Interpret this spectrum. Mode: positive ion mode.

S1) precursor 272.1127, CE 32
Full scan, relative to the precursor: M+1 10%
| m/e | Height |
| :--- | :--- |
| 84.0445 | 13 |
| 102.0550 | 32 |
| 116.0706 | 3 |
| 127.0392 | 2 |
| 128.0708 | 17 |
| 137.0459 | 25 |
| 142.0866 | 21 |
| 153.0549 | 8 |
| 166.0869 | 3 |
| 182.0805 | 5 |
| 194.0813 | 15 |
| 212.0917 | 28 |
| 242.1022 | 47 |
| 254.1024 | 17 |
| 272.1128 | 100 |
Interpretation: Best ion formula, uncertain: C12H18NO6+. RT = 1.3 min.
Peaks: 84.0445 C4H6NO+; 102.0550 C4H8NO2+; 116.0706 C5H10NO2+; 127.0392 C6H7O3+; 128.0708 C6H10NO2+; 142.0866 C7H12NO2+; 153.0549 C8H9O3+; 166.0869 C9H12NO2+; 182.0805 C9H12NO3+ loss of C3H6O3; 194.0813 C10H12NO3+ loss of C2H6O3; 212.0917 C10H14NO4+ loss of C2H4O2; 242.1022 C11H16NO5+ loss of CH2O; 254.1024 C12H16NO5+ loss of H2O; 272.1128 C12H18NO6+ (precursor)

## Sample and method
Organism: Homo sapiens
Acquired on: Thermo Q Exactive HF-X Orbitrap
Preparation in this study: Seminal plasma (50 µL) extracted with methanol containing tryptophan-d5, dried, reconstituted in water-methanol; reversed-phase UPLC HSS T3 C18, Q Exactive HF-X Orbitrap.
Birth outcome: Live birth
Clinical group: low semen quality
Material: seminal plasma
Run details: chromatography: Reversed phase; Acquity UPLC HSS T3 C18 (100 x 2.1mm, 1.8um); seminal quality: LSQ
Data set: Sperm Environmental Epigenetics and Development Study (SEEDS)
